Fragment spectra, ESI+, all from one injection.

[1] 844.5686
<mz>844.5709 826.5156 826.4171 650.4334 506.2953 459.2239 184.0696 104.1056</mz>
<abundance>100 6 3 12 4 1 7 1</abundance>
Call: No confident match or formula. Eluted at 2.5 min.

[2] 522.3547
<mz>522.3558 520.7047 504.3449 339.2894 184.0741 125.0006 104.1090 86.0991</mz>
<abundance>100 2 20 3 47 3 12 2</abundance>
<ann>"C26H53NO7P+ precursor" "" "C26H51NO6P+" "C21H39O3+" "C5H15NO4P+" "C2H6O4P+" "" ""</ann>
Call: Ion formula C26H53NO7P+; adduct and structure open. Likely class: Glycerophospholipids. Estimated probability 1.00. Eluted at 1.8 min.

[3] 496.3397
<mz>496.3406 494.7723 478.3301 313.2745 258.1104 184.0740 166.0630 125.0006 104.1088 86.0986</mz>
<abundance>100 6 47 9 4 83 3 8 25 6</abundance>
<ann>"C24H51NO7P+ precursor" "" "C24H49NO6P+" "C19H37O3+" "C8H21NO6P+" "C5H15NO4P+" "C5H13NO3P+" "C2H6O4P+" "" ""</ann>
Call: C24H50NO7P, seen as [M+H]+: LPC 16:0. The spectrum gives chain length, not branching or attachment site. Eluted at 1.6 min.

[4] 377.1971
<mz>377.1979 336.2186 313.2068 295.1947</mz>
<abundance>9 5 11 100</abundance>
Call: Unknown. Eluted at 2.3 min.

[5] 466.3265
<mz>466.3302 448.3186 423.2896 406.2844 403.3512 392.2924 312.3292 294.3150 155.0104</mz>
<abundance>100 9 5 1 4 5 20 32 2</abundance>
<ann>"C23H49NO6P+ precursor" "C23H47NO5P+" "C21H44O6P+" "" "" "C20H43NO4P+" "" "C20H40N+" "C3H8O5P+"</ann>
Call: Ion C23H49NO6P+, likely [M+H]+ of C23H48NO6P; structure open. Estimated probability 0.97. Eluted at 2.9 min.

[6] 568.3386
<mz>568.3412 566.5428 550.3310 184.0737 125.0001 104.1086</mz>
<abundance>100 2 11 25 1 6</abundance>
<ann>"C30H51NO7P+ precursor" "" "C30H49NO6P+" "C5H15NO4P+" "C2H6O4P+" ""</ann>
Call: LPC 22:6, C30H50NO7P, [M+H]+; lysophosphatidylcholine by its class-specific fragments. Double-bond position and branching are not determined. Eluted at 1.3 min.

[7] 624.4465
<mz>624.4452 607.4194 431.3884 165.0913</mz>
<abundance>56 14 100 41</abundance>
<ann>"C35H62NO8+ precursor" "C35H59O8+" "C29H51O2+" "C10H13O2+"</ann>
Call: Ion C35H62NO8+, likely [M+NH4]+ of C35H58O8; structure open. Estimated probability 1.00. Eluted at 3.1 min.
Possible structures for C35H58O8 [M+NH4]+ (probability): Cc1c(C)c2c(c(C)c1OC1OC(C(=O)O)C(O)C(O)C1O)CCC(C)(CCCC(C)CCCC(C)CCCC(C)C)O2 (in silico) 0.23; none of these 0.77

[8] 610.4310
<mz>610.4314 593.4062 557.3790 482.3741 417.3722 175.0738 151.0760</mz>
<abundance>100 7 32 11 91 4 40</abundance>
<ann>"C34H60NO8+ precursor" "C34H57O8+" "" "C32H50O3+•" "C28H49O2+" "" "C9H11O2+"</ann>
Call: Ion C34H60NO8+, likely [M+NH4]+ of C34H56O8; structure open. Estimated probability 0.99. Eluted at 3.0 min.
Possible structures for C34H56O8 [M+NH4]+ (probability): Cc1c(OC2OC(C(=O)O)C(O)C(O)C2O)cc2c(c1C)OC(C)(CCCC(C)CCCC(C)CCCC(C)C)CC2 (in silico) 0.19; none of these 0.81

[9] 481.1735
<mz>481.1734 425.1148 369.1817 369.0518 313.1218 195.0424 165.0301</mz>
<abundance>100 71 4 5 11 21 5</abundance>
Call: Unassigned. Eluted at 1.0 min.

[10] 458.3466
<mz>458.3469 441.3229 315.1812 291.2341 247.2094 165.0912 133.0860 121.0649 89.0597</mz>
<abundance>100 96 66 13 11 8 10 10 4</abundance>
<ann>"C25H48NO6+ precursor" "C25H45O6+" "C16H27O6+" "" "" "C10H13O2+" "" "C8H9O+" ""</ann>
Call: Ion C25H48NO6+, likely [M+NH4]+ of C25H44O6; structure open. Likely class: Benzene and substituted derivatives. Estimated probability 0.99. Eluted at 1.5 min.
Possible structures for C25H44O6 [M+NH4]+ (probability): CCCCCCC(C)(C)c1ccc(OCCOCCOCCOCCOCCO)cc1 0.50; CCCCCCCCCc1ccc(OCCOCCOCCOCCOCCO)cc1 0.06; CCC(C)CCC(CC)c1ccc(OCCOCCOCCOCCOCCO)cc1 0.04; CCCCCC(C)(CC)c1ccc(OCCOCCOCCOCCOCCO)cc1 0.04; none of these 0.36

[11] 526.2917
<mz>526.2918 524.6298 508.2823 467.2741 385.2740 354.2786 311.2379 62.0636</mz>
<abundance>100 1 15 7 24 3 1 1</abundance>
<ann>"C27H45NO7P+ precursor" "" "C27H43NO6P+" "" "C25H37O3+" "" "C22H31O+" ""</ann>
Call: Level 3: LPE 22:6 | C27H44NO7P | [M+H]+. Double-bond position and branching are not determined. Eluted at 1.4 min.

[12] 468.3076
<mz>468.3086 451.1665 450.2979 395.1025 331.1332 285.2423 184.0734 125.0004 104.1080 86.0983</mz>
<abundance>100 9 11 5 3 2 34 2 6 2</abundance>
<ann>"C22H47NO7P+ precursor" "" "C22H45NO6P+" "" "" "C17H33O3+" "C5H15NO4P+" "C2H6O4P+" "C5H14NO+" ""</ann>
Call: lysophosphatidylcholine; LPC 14:0; C22H46NO7P; [M+H]+. Eluted at 1.0 min.

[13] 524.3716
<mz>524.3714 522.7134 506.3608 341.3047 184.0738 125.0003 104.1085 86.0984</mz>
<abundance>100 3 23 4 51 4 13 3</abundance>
<ann>"C26H55NO7P+ precursor" "" "C26H53NO6P+" "C21H41O3+" "C5H15NO4P+" "C2H6O4P+" "" ""</ann>
Call: Fragments are those of a lysophosphatidylcholine. Mass fits LPC 18:0, C26H54NO7P, as [M+H]+. Eluted at 2.4 min.

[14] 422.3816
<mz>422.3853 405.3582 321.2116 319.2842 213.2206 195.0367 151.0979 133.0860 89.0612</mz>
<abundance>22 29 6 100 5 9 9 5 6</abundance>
<ann>"C23H52NO5+ precursor" "C23H49O5+" "" "C18H39O4+" "C14H29O+" "" "" "" ""</ann>
Call: Ion C23H52NO5+, likely [M+NH4]+ of C23H48O5; structure open. Estimated probability 0.97. Eluted at 2.8 min.

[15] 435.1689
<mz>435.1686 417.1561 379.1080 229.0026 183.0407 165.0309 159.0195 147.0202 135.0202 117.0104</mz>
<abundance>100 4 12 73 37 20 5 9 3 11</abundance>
<ann>"C19H33O7P2+ precursor" "" "C15H25O7P2+" "C5H11O6P2+" "" "C5H10O4P+" "" "C5H8O3P+" "C4H8O3P+" ""</ann>
Call: Ion C19H33O7P2+, likely [M+H]+ of C19H32O7P2; structure open. Estimated probability 0.95. Eluted at 2.0 min.
Possible structures for C19H32O7P2 [M+H]+ (probability): CC(C)(C)c1ccc(OP2OCC(CO)(COP(O)O)CO2)c(C(C)(C)C)c1 (in silico) 0.20; none of these 0.80

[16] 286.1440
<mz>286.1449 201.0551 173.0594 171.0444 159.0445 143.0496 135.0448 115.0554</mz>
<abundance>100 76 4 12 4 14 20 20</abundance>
<ann>"C17H20NO3+ precursor" "C12H9O3+" "C11H9O2+" "C11H7O2+" "C10H7O2+" "C10H7O+" "C8H7O2+" "C9H7+"</ann>
Call: Putatively Piperine (C17H19NO3, [M+H]+): O=C(C=CC=Cc1ccc2c(c1)OCO2)N1CCCCC1. Eluted at 0.6 min.

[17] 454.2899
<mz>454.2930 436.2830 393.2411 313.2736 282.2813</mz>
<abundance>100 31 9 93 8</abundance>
<ann>"C21H45NO7P+ precursor" "C21H43NO6P+" "C19H38O6P+" "C19H37O3+" "C18H36NO+"</ann>
Call: Lipid: LPE 16:0 (C21H44NO7P, [M+H]+). Eluted at 1.7 min.

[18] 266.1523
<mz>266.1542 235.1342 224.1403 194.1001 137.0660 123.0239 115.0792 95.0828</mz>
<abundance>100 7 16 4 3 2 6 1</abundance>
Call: Unassigned. Eluted at 0.5 min.

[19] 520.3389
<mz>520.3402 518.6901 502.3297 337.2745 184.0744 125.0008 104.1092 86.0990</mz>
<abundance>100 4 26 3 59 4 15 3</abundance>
<ann>"C26H51NO7P+ precursor" "" "C26H49NO6P+" "C21H37O3+" "C5H15NO4P+" "C2H6O4P+" "" ""</ann>
Call: Lipid LPC 18:2 (C26H50NO7P, [M+H]+), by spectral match. Eluted at 1.3 min.

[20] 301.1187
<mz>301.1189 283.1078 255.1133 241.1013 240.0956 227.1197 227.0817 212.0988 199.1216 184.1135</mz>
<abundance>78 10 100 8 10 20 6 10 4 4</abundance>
<ann>"C16H17N2O4+ precursor" "C16H15N2O3+" "C15H15N2O2+" "" "" "" "C13H11N2O2+" "" "" "C13H14N+"</ann>
Call: Ion formula C16H17N2O4+; adduct and structure open. May be an in-source fragment. Estimated probability 1.00. Eluted at 0.4 min.

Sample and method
Organism: Homo sapiens
Study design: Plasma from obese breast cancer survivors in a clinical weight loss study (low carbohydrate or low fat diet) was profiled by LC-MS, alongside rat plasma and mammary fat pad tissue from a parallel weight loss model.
Method: QTOF positive mode
Material: plasma
Dataset: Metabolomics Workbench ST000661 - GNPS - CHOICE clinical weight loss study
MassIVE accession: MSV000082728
